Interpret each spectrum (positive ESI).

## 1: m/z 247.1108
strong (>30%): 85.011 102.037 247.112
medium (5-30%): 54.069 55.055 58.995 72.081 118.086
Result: Likely formula C10H18N2O3S ([M+H]+, ion C10H19N2O3S+). (p = 0.84). Retention time: 86 s. Energy setting: 53.
Candidates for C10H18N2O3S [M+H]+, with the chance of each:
- CC1NC(C(=O)NC(C(=O)O)C(C)C)CS1 (in silico): 0.08
- C=CSCC(N)C(=O)NC(C(=O)O)C(C)C (in silico): 0.05
- CC(C)C(NC(=O)C1CC(S)CN1)C(=O)O: 0.05
- not listed: 0.82
Peak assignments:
- 247.112: C10H19N2O3S+ precursor
- 118.086: C5H12NO2+
- 102.037: C4H8NS+
- 85.011: C4H5S+
- 72.081: C4H10N+
- 58.995: C2H3S+
- 55.055: C4H7+

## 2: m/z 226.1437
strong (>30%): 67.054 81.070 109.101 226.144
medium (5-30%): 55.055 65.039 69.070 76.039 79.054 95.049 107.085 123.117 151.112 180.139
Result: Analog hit: FA 9:2 | [M+H]+ | delta +71.0371 | +C3H5NO. 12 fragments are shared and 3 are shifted. Formula C12H19NO3, [M+H]+. The link is tentative. Retention time: 89 s. Energy setting: 53.
Peak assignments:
- 226.144: C12H20NO3+ precursor
- 180.139: C11H18NO+ (loss of CH2O2)
- 109.101: C8H13+
- 107.085: C8H11+
- 95.049: C6H7O+
- 81.070: C6H9+
- 79.054: C6H7+
- 69.070: C5H9+
- 67.054: C5H7+
- 55.055: C4H7+

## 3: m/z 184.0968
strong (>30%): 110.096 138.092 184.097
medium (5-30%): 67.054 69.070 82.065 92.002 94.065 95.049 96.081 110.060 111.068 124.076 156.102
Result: The ion is C9H14NO3+. (p = 0.99). Retention time: 112 s. Energy setting: 53.
Peak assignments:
- 184.097: C9H14NO3+ precursor
- 156.102: C8H14NO2+ (loss of CO)
- 138.092: C8H12NO+ (loss of CH2O2)
- 124.076: C7H10NO+ (loss of C2H4O2)
- 110.096: C7H12N+ (loss of C2H2O3)
- 110.060: C6H8NO+ (loss of C3H6O2)
- 96.081: C6H10N+ (loss of C3H4O3)
- 95.049: C6H7O+ (loss of C3H7NO2)
- 94.065: C6H8N+ (loss of C3H6O3)
- 82.065: C5H8N+
- 69.070: C5H9+
- 67.054: C5H7+

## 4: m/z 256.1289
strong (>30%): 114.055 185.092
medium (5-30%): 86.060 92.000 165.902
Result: Ion formula probably C11H18N3O4+. Possibly formed in the source. (p = 0.79). Retention time: 152 s. Energy setting: 53.
Peak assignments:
- 185.092: C8H13N2O3+ (loss of C3H5NO)
- 114.055: C5H8NO2+
- 92.000: C4N2O+•
- 86.060: C4H8NO+

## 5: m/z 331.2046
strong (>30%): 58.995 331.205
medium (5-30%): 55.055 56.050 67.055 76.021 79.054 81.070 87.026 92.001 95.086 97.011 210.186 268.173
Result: Likely formula C16H30N2O3S ([M+H]+, ion C16H31N2O3S+). (p = 0.81). Retention time: 162 s. Energy setting: 53.
Peak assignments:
- 331.205: C16H31N2O3S+ precursor
- 268.173: C15H26NOS+ (loss of CH5NO2)
- 210.186: C13H24NO+
- 97.011: C5H5S+
- 95.086: C7H11+
- 92.001: C4N2O+•
- 87.026: C4H7S+
- 81.070: C6H9+
- 79.054: C6H7+
- 76.021: C2H6NS+
- 67.055: C5H7+
- 58.995: C2H3S+
- 56.050: C3H6N+
- 55.055: C4H7+

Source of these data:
Instrument: Thermo Q Exactive Orbitrap
Preparation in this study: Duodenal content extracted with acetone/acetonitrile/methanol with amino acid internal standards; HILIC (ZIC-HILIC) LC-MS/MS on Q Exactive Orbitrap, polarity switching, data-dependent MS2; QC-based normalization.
Run details: run type: pooled QC; chromatography: HILIC; Merck SeQuant ZIC-HILIC (150 x 2.1 mm, 5 µm); material: Duodenum; treatment group: Quality Control; sample source: Quality Control
Dataset: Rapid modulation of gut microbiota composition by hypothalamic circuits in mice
